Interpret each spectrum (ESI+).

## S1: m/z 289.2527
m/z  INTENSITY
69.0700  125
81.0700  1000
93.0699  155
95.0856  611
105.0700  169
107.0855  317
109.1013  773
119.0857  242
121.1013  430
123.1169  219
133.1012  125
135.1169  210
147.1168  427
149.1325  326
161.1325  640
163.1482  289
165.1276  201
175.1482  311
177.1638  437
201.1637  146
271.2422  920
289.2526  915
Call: Ion formula C20H33O+; adduct and structure open. Confidence 1.00. Observed at 379 s.
Assigned peaks: m/z 69.0700 C5H9+; m/z 81.0700 C6H9+; m/z 93.0699 C7H9+; m/z 95.0856 C7H11+; m/z 105.0700 C8H9+; m/z 107.0855 C8H11+; m/z 109.1013 C8H13+; m/z 119.0857 C9H11+; m/z 121.1013 C9H13+; m/z 123.1169 C9H15+; m/z 133.1012 C10H13+; m/z 135.1169 C10H15+; m/z 147.1168 C11H15+; m/z 149.1325 C11H17+; m/z 161.1325 C12H17+; m/z 163.1482 C12H19+; m/z 165.1276 C11H17O+; m/z 175.1482 C13H19+; m/z 177.1638 C13H21+; m/z 201.1637 C15H21+; m/z 271.2422 C20H31+; m/z 289.2526 C20H33O+ precursor

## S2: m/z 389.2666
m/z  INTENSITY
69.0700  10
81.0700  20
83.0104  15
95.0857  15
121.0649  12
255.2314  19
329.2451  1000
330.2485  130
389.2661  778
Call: Likely formula C22H38O4 ([M+Na]+, ion C22H38NaO4+). Confidence 0.98. Observed at 397 s.
Assigned peaks: m/z 329.2451 C20H34NaO2+; m/z 389.2661 C22H38NaO4+ precursor
Structure candidates for C22H38O4 [M+Na]+, most likely first: CC(=O)OC1(C)CCC2C(C)(C)CCCC2(C)C1CCC(C)CC(=O)O (0.07); C=CC(C)(O)CCC1C(C)(O)CC(OC(C)=O)C2C(C)(C)CCCC21C (0.05); other (0.88)

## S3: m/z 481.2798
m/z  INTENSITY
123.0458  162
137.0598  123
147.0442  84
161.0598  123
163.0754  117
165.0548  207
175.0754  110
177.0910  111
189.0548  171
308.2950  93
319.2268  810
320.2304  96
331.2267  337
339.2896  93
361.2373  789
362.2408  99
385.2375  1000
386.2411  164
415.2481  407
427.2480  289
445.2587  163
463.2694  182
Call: Ion formula C26H41O8+; adduct and structure open. Confidence 0.97. Observed at 401 s.
Assigned peaks: m/z 137.0598 C8H9O2+; m/z 147.0442 C9H7O2+; m/z 161.0598 C10H9O2+; m/z 163.0754 C10H11O2+; m/z 165.0548 C9H9O3+; m/z 175.0754 C11H11O2+; m/z 177.0910 C11H13O2+; m/z 189.0548 C11H9O3+; m/z 319.2268 C20H31O3+; m/z 331.2267 C21H31O3+; m/z 361.2373 C22H33O4+; m/z 385.2375 C24H33O4+; m/z 415.2481 C25H35O5+; m/z 427.2480 C26H35O5+; m/z 445.2587 C26H37O6+; m/z 463.2694 C26H39O7+

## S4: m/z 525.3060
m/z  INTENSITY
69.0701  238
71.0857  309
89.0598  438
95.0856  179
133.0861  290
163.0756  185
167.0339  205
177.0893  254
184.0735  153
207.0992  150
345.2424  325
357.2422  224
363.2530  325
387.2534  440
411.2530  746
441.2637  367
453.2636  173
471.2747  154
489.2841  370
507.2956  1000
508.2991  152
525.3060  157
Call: Formula only (level 4): ion C28H45O9+; adduct uncertain. Observed at 408 s.
Assigned peaks: m/z 69.0701 C5H9+; m/z 71.0857 C5H11+; m/z 89.0598 C4H9O2+; m/z 95.0856 C7H11+; m/z 133.0861 C6H13O3+; m/z 163.0756 C10H11O2+; m/z 167.0339 C8H7O4+; m/z 184.0735 C9H12O4+•; m/z 345.2424 C22H33O3+; m/z 357.2422 C23H33O3+; m/z 363.2530 C22H35O4+; m/z 387.2534 C24H35O4+; m/z 411.2530 C26H35O4+; m/z 441.2637 C27H37O5+; m/z 453.2636 C28H37O5+; m/z 471.2747 C28H39O6+; m/z 489.2841 C28H41O7+; m/z 507.2956 C28H43O8+; m/z 525.3060 C28H45O9+ precursor

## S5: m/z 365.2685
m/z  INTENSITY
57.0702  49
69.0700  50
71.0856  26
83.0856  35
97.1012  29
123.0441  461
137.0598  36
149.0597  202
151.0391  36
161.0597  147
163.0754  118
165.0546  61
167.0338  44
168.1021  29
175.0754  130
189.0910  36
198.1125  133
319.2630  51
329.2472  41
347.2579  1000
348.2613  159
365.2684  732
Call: Ion formula C22H37O4+; adduct and structure open. Confidence 1.00. Observed at 432 s.
Assigned peaks: m/z 57.0702 C4H9+; m/z 69.0700 C5H9+; m/z 123.0441 C7H7O2+; m/z 149.0597 C9H9O2+; m/z 161.0597 C10H9O2+; m/z 163.0754 C10H11O2+; m/z 165.0546 C9H9O3+; m/z 167.0338 C8H7O4+; m/z 175.0754 C11H11O2+; m/z 319.2630 C21H35O2+; m/z 329.2472 C22H33O2+; m/z 347.2579 C22H35O3+; m/z 365.2684 C22H37O4+ precursor

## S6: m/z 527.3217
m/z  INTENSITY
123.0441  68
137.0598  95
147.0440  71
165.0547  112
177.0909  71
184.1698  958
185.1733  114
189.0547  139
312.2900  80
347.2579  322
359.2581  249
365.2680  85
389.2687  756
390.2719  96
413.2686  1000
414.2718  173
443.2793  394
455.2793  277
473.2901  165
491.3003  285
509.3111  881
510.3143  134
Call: Likely formula C28H46O9 ([M+H]+, ion C28H47O9+). Confidence 0.99. Observed at 433 s.
Assigned peaks: m/z 123.0441 C7H7O2+; m/z 137.0598 C8H9O2+; m/z 147.0440 C9H7O2+; m/z 165.0547 C9H9O3+; m/z 177.0909 C11H13O2+; m/z 189.0547 C11H9O3+; m/z 347.2579 C22H35O3+; m/z 359.2581 C23H35O3+; m/z 365.2680 C22H37O4+; m/z 389.2687 C24H37O4+; m/z 413.2686 C26H37O4+; m/z 443.2793 C27H39O5+; m/z 455.2793 C28H39O5+; m/z 473.2901 C28H41O6+; m/z 491.3003 C28H43O7+; m/z 509.3111 C28H45O8+

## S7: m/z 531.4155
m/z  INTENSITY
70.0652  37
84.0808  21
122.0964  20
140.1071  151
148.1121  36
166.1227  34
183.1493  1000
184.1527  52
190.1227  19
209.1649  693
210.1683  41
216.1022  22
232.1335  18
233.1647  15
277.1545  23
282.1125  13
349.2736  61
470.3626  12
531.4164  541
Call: Ion formula probably C32H55N2O4+. Confidence 0.51. Observed at 437 s.
Assigned peaks: m/z 140.1071 C8H14NO+; m/z 183.1493 C10H19N2O+; m/z 209.1649 C12H21N2O+; m/z 349.2736 C22H37O3+; m/z 531.4164 C32H55N2O4+ precursor

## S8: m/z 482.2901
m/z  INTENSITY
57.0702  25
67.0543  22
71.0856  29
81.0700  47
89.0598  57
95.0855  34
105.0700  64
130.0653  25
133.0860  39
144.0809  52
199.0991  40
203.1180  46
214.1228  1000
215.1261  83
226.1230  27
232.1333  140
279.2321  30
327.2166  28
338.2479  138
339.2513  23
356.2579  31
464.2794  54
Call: Precursor ion composition C29H40NO5+; no structure assigned. Observed at 446 s.
Assigned peaks: m/z 81.0700 C6H9+; m/z 105.0700 C8H9+; m/z 144.0809 C10H10N+; m/z 214.1228 C14H16NO+; m/z 232.1333 C14H18NO2+; m/z 338.2479 C23H32NO+; m/z 464.2794 C29H38NO4+

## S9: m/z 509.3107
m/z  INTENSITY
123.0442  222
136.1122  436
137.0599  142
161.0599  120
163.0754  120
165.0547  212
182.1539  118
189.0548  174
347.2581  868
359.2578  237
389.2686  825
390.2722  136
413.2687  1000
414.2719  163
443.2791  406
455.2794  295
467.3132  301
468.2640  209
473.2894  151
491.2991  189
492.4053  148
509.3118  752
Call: Ion formula C28H45O8+; adduct and structure open. Confidence 0.98. Observed at 447 s.
Assigned peaks: m/z 123.0442 C7H7O2+; m/z 137.0599 C8H9O2+; m/z 161.0599 C10H9O2+; m/z 163.0754 C10H11O2+; m/z 165.0547 C9H9O3+; m/z 189.0548 C11H9O3+; m/z 347.2581 C22H35O3+; m/z 359.2578 C23H35O3+; m/z 389.2686 C24H37O4+; m/z 413.2687 C26H37O4+; m/z 443.2791 C27H39O5+; m/z 455.2794 C28H39O5+; m/z 473.2894 C28H41O6+; m/z 491.2991 C28H43O7+; m/z 509.3118 C28H45O8+ precursor

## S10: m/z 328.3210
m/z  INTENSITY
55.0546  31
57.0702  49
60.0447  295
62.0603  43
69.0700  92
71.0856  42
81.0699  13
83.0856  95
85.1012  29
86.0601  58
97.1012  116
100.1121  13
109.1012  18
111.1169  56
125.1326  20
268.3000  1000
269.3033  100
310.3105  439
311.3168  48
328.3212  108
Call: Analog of N-(10-hydroxy-10-methylundecyl)acetamide (CC(=O)NCCCCCCCCCC(C)(C)O); mass difference +84.0939, +C6H12. Likely C20H41NO2, observed as [M+H]+. The scaffold is a hypothesis. Observed at 476 s.
Assigned peaks: m/z 55.0546 C4H7+; m/z 57.0702 C4H9+; m/z 60.0447 C2H6NO+; m/z 69.0700 C5H9+; m/z 71.0856 C5H11+; m/z 83.0856 C6H11+; m/z 85.1012 C6H13+; m/z 97.1012 C7H13+; m/z 100.1121 C6H14N+; m/z 111.1169 C8H15+; m/z 125.1326 C9H17+; m/z 268.3000 C18H38N+; m/z 310.3105 C20H40NO+; m/z 328.3212 C20H42NO2+ precursor

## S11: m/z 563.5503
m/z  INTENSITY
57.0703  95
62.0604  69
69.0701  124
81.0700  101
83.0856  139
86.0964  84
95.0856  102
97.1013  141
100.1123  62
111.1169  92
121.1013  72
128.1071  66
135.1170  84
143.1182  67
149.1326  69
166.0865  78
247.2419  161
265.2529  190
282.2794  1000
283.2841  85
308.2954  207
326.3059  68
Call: Ion formula C36H71N2O2+; adduct and structure open. Confidence 1.00. Observed at 483 s.
Assigned peaks: m/z 57.0703 C4H9+; m/z 62.0604 C2H8NO+; m/z 69.0701 C5H9+; m/z 81.0700 C6H9+; m/z 83.0856 C6H11+; m/z 86.0964 C5H12N+; m/z 95.0856 C7H11+; m/z 97.1013 C7H13+; m/z 100.1123 C6H14N+; m/z 111.1169 C8H15+; m/z 121.1013 C9H13+; m/z 128.1071 C7H14NO+; m/z 135.1170 C10H15+; m/z 143.1182 C7H15N2O+; m/z 149.1326 C11H17+; m/z 166.0865 C9H12NO2+; m/z 247.2419 C18H31+; m/z 265.2529 C18H33O+; m/z 282.2794 C18H36NO+; m/z 308.2954 C20H38NO+; m/z 326.3059 C20H40NO2+

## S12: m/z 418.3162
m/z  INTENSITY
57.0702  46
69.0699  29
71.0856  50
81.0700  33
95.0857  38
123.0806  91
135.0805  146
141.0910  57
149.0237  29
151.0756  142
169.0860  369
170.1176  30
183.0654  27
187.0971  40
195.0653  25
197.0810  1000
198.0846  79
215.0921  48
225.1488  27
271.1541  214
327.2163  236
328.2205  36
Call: Likely formula C22H40O6 ([M+NH4]+, ion C22H44NO6+). Confidence 0.93. Observed at 495 s.
Assigned peaks: m/z 57.0702 C4H9+; m/z 71.0856 C5H11+; m/z 123.0806 C8H11O+; m/z 135.0805 C9H11O+; m/z 141.0910 C8H13O2+; m/z 151.0756 C9H11O2+; m/z 169.0860 C9H13O3+; m/z 187.0971 C9H15O4+; m/z 197.0810 C10H13O4+; m/z 215.0921 C10H15O5+

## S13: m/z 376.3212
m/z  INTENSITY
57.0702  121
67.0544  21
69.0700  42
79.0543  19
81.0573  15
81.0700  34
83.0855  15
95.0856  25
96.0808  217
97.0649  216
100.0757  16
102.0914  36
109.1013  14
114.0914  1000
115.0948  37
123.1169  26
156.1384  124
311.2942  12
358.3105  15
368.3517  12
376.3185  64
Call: Ion formula C24H42NO2+; adduct and structure open. Confidence 0.95. Observed at 498 s.
Assigned peaks: m/z 57.0702 C4H9+; m/z 69.0700 C5H9+; m/z 96.0808 C6H10N+; m/z 97.0649 C6H9O+; m/z 114.0914 C6H12NO+; m/z 156.1384 C9H18NO+; m/z 376.3185 C24H42NO2+ precursor

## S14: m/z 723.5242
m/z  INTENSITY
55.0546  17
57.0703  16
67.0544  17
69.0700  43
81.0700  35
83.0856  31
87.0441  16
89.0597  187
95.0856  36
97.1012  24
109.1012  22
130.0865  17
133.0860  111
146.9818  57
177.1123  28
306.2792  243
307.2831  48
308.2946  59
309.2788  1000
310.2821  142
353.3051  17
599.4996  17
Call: Ion formula C38H75O12+; adduct and structure open. Confidence 0.97. Observed at 505 s.
Assigned peaks: m/z 69.0700 C5H9+; m/z 89.0597 C4H9O2+; m/z 133.0860 C6H13O3+; m/z 309.2788 C20H37O2+

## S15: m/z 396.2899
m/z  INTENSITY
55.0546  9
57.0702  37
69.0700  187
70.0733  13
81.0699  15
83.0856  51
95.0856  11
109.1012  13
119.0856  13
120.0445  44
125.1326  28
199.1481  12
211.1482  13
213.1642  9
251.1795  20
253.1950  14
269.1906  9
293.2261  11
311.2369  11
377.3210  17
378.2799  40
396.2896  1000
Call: Ion formula C26H38NO2+; adduct and structure open. Confidence 0.99. Observed at 530 s.
Assigned peaks: m/z 55.0546 C4H7+; m/z 57.0702 C4H9+; m/z 69.0700 C5H9+; m/z 81.0699 C6H9+; m/z 83.0856 C6H11+; m/z 95.0856 C7H11+; m/z 109.1012 C8H13+; m/z 119.0856 C9H11+; m/z 120.0445 C7H6NO+; m/z 125.1326 C9H17+; m/z 199.1481 C15H19+; m/z 211.1482 C16H19+; m/z 213.1642 C16H21+; m/z 251.1795 C19H23+; m/z 253.1950 C19H25+; m/z 269.1906 C19H25O+; m/z 293.2261 C22H29+; m/z 311.2369 C22H31O+; m/z 378.2799 C26H36NO+; m/z 396.2896 C26H38NO2+ precursor

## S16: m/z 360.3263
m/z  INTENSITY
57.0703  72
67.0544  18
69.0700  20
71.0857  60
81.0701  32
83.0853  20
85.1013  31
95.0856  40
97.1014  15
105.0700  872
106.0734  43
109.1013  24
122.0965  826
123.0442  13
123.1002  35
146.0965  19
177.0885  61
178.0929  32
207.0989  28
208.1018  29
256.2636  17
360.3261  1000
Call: Likely formula C24H41NO ([M+H]+, ion C24H42NO+). Confidence 0.97. Observed at 534 s.
Assigned peaks: m/z 57.0703 C4H9+; m/z 71.0857 C5H11+; m/z 95.0856 C7H11+; m/z 105.0700 C8H9+; m/z 122.0965 C8H12N+; m/z 360.3261 C24H42NO+ precursor
Structure candidates for C24H41NO [M+H]+, most likely first: C16 0 N-Acyl 2-phenylethylamine, CCCCCCCCCCCCCCCC(=O)NCCc1ccccc1 (0.30); other (0.70)

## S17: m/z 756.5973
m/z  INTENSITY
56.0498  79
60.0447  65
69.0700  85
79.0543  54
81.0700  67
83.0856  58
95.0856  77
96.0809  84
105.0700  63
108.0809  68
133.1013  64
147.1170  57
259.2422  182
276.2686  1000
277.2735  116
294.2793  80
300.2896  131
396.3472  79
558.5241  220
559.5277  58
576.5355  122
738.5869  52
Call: Likely formula C43H81NO9 ([M+H]+, ion C43H82NO9+). Class: Sphingolipids. Confidence 0.97. Observed at 611 s.
Assigned peaks: m/z 56.0498 C3H6N+; m/z 60.0447 C2H6NO+; m/z 69.0700 C5H9+; m/z 79.0543 C6H7+; m/z 81.0700 C6H9+; m/z 83.0856 C6H11+; m/z 95.0856 C7H11+; m/z 96.0809 C6H10N+; m/z 105.0700 C8H9+; m/z 108.0809 C7H10N+; m/z 133.1013 C10H13+; m/z 147.1170 C11H15+; m/z 259.2422 C19H31+; m/z 276.2686 C19H34N+; m/z 294.2793 C19H36NO+; m/z 300.2896 C18H38NO2+; m/z 396.3472 C24H46NO3+; m/z 558.5241 C37H68NO2+; m/z 576.5355 C37H70NO3+; m/z 738.5869 C43H80NO8+

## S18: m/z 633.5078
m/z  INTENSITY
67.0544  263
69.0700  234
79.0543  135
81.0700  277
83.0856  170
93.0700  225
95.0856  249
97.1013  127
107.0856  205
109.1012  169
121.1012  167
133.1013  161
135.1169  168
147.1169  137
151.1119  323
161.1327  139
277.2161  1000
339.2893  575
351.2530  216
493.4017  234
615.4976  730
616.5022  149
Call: Ion formula C39H69O6+; adduct and structure open. Class: Glycerolipids. Confidence 0.93. Observed at 621 s.
Assigned peaks: m/z 67.0544 C5H7+; m/z 69.0700 C5H9+; m/z 79.0543 C6H7+; m/z 81.0700 C6H9+; m/z 83.0856 C6H11+; m/z 93.0700 C7H9+; m/z 95.0856 C7H11+; m/z 97.1013 C7H13+; m/z 107.0856 C8H11+; m/z 109.1012 C8H13+; m/z 121.1012 C9H13+; m/z 133.1013 C10H13+; m/z 135.1169 C10H15+; m/z 147.1169 C11H15+; m/z 151.1119 C10H15O+; m/z 161.1327 C12H17+; m/z 277.2161 C18H29O2+; m/z 339.2893 C21H39O3+; m/z 351.2530 C21H35O4+; m/z 615.4976 C39H67O5+

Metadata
Organism or sample type: Alternaria
MS platform: Q Exactive
Study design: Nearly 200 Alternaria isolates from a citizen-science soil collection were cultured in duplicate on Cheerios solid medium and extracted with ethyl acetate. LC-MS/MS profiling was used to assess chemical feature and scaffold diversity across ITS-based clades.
Run details: method: C18 reverse phase, positive ESI, Q Exactive; time: 3 weeks; extract: ethyl acetate; material: fungal culture extract
Data set: Chemical and Genetic Fungal Diversity
Keywords: LCMS, ALTERNARIA
Repository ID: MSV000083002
